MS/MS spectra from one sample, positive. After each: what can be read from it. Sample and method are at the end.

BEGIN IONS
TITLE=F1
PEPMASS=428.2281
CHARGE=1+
379.1760 999 C20H27O7+
347.1489 932
319.1544 801 C18H23O5+
301.1437 778 C18H21O4+
287.1283 689
361.1642 611
329.1385 599 C19H21O5+
273.1488 579
333.1698 575 C19H25O5+
259.1328 560
241.1229 546
269.1176 528
191.1066 413 C12H15O2+
227.1073 395 C15H15O2+
173.0962 381 C12H13O+
159.0805 369 C11H11O+
213.1277 352 C15H17O+
199.1122 339 C14H15O+
END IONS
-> C21H34NO8+; most likely C21H30O8 as [M+NH4]+. No structure assigned. It comes off at 559 s.

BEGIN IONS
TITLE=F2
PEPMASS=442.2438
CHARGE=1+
393.1917 999 C21H29O7+
315.1595 952 C19H23O4+
375.1809 860 C21H27O6+
347.1860 841 C20H27O5+
361.1649 709 C20H25O6+
333.1703 684 C19H25O5+
301.1439 593
333.1334 583
393.1528 578
283.1334 545
343.1548 526 C20H23O5+
287.1277 525
287.1645 524
273.1491 521
255.1383 494
365.1574 494
273.1127 494
297.1490 477 C19H21O3+
END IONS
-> C22H36NO8+; most likely C22H32O8 as [M+NH4]+. No structure assigned. It comes off at 550 s.

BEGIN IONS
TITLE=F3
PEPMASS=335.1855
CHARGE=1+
139.0755 999 C8H11O2+
111.0809 592 C7H11O+
303.1593 486 C18H23O4+
93.0705 415 C7H9+
257.1537 397 C17H21O2+
335.1870 391 C19H27O5+ (precursor)
215.1069 384 C14H15O2+
243.1382 382 C16H19O2+
171.1018 338 C9H15O3+
243.1017 334
95.0497 326 C6H7O+
303.1229 315
275.1266 311
229.1227 295 C15H17O2+
275.1642 286 C17H23O3+
145.1012 278 C11H13+
95.0861 269 C7H11+
285.1485 262 C18H21O3+
END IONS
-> The ion is C19H27O5+. It comes off at 553 s.

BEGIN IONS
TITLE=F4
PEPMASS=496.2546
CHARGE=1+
447.2030 999 C24H31O8+
369.1697 781
429.1878 734
355.1542 685
387.1821 683 C22H27O6+
95.0860 642 C7H11+
415.1775 585 C23H27O7+
397.1652 563 C23H25O6+
182.1543 557 C11H20NO+
309.1491 555
145.1013 552 C11H13+
341.1750 533
171.1162 519
107.0861 511 C8H11+
95.0497 511 C6H7O+
401.1970 508 C23H29O6+
121.1016 508 C9H13+
351.1595 507 C22H23O4+
END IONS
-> The ion is C25H38NO9+. It comes off at 566 s.

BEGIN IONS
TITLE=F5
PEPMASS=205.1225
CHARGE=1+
205.1222 999 C13H17O2+ (precursor)
177.1274 285 C12H17O+
145.1013 198 C11H13+
159.1169 155 C12H15+
187.1117 104 C13H15O+
177.0913 92 C11H13O2+
145.0648 84 C10H9O+
149.1328 84 C11H17+
107.0859 82 C8H11+
163.1119 79 C11H15O+
117.0701 77 C9H9+
131.0856 71 C10H11+
121.1016 68 C9H13+
135.0805 67 C9H11O+
119.0857 61 C9H11+
105.0703 60 C8H9+
97.1016 60 C7H13+
149.0963 51 C10H13O+
END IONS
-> The ion is C13H17O2+. It comes off at 553 s.

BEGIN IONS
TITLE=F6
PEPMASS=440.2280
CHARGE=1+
349.1649 999 C19H25O6+
391.1754 979 C21H27O7+
331.1546 910 C19H23O5+
299.1285 842
313.1439 760 C19H21O4+
373.1651 683 C21H25O6+
345.1702 663 C20H25O5+
359.1494 626 C20H23O6+
285.1492 586
271.1335 575
363.1812 440 C20H27O6+
405.1870 420
317.1389 420
341.1388 412 C20H21O5+
253.1225 410
423.2004 393
156.0422 388 C7H8O4+•
281.1180 325
END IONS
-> C22H34NO8+; most likely C22H30O8 as [M+NH4]+. No structure assigned. It comes off at 557 s.

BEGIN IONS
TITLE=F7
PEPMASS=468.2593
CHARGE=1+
419.2081 999 C23H31O7+
401.1982 988 C23H29O6+
341.1755 917 C21H25O4+
419.1681 816
359.1479 729
299.1283 697
373.2026 694 C22H29O5+
359.1863 680 C21H27O5+
341.1382 650
281.1541 649
309.1488 587
369.1700 579 C22H25O5+
327.1599 563
373.1640 560
313.1438 559
387.1844 549
327.1226 536
313.1806 533
END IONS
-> C24H38NO8+; most likely C24H34O8 as [M+NH4]+. No structure assigned. It comes off at 569 s.
Possible structures for C24H34O8 [M+NH4]+ (probability): Nigakilactone E, COC1=CC(C)C2CC3OC(=O)CC4C(C)(O)C(OC)C(OC(C)=O)C(C2(C)C1=O)C34C (12%); something else (88%)

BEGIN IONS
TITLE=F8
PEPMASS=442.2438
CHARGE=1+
393.1912 999 C21H29O7+
315.1593 979 C19H23O4+
375.1807 849 C21H27O6+
347.1856 735 C20H27O5+
333.1699 732 C19H25O5+
361.1650 730 C20H25O6+
343.1541 707 C20H23O5+
301.1437 653
255.1379 608
287.1643 584
273.1488 491
283.1332 475
333.1328 432
393.1522 430
297.1486 427 C19H21O3+
407.2096 415
269.1540 386
227.1080 381 C15H15O2+
END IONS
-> C22H36NO8+; most likely C22H32O8 as [M+NH4]+. No structure assigned. It comes off at 563 s.

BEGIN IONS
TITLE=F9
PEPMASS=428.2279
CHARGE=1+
379.1754 999 C20H27O7+
301.1435 858 C18H21O4+
361.1643 708
319.1543 683 C18H23O5+
333.1697 676
287.1279 587
347.1490 583 C19H23O6+
241.1228 580
259.1332 533
273.1487 533
351.1806 454 C19H27O6+
329.1384 420
269.1175 388
227.1076 354 C15H15O2+
213.1276 337 C15H17O+
393.1929 331 C21H29O7+
165.0912 314 C10H13O2+
255.1384 312
END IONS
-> C21H34NO8+; most likely C21H30O8 as [M+NH4]+. No structure assigned. It comes off at 547 s.

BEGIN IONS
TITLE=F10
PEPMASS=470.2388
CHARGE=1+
171.1381 999 C10H19O2+
421.1868 633 C22H29O8+
389.1588 450
343.1543 435 C20H23O5+
361.1653 402 C20H25O6+
403.1722 402
315.1601 386
283.1334 383
329.1388 383
311.1282 358
375.1808 355 C21H27O6+
301.1437 348
371.1491 300 C21H23O6+
393.1935 297
379.1746 291
269.1177 273
241.1238 273 C16H17O2+
255.1385 272 C17H19O2+
END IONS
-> C23H36NO9+; most likely C23H32O9 as [M+NH4]+. No structure assigned. It comes off at 554 s.

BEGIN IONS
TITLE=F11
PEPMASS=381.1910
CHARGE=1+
229.1223 999 C15H17O2+
243.1377 939
271.1332 927 C17H19O3+
289.1440 842 C17H21O4+
257.1169 723
349.1646 714
335.1846 671
303.1598 632 C18H23O4+
215.1064 610 C14H15O2+
201.1278 572 C14H17O+
187.1120 569 C13H15O+
211.1120 567
247.1329 561 C15H19O3+
173.0960 542 C12H13O+
145.1012 525 C11H13+
107.0860 518 C8H11+
261.1491 514 C16H21O3+
119.0857 492 C9H11+
END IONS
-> C20H29O7+; most likely C20H28O7 as [M+H]+. No structure assigned. It comes off at 561 s.

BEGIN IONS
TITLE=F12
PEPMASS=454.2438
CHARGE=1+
405.1921 999 C22H29O7+
327.1598 835 C20H23O4+
387.1804 695 C22H27O6+
373.1653 620 C21H25O6+
359.1857 618 C21H27O5+
299.1649 525
345.1706 517 C20H25O5+
313.1438 495
355.1548 479 C21H23O5+
267.1385 470
119.0859 442 C9H11+
419.2072 438 C23H31O7+
107.0859 426 C8H11+
95.0861 409 C7H11+
285.1492 403
133.1013 373 C10H13+
147.0805 359 C10H11O+
93.0704 359 C7H9+
END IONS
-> C23H36NO8+; most likely C23H32O8 as [M+NH4]+. No structure assigned. It comes off at 559 s.

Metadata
Source given for the study: environmental samples
MS platform: Q Exactive
Extract: solid-phase extraction, PPL cartridge
Material: seawater dissolved organic matter
Setting: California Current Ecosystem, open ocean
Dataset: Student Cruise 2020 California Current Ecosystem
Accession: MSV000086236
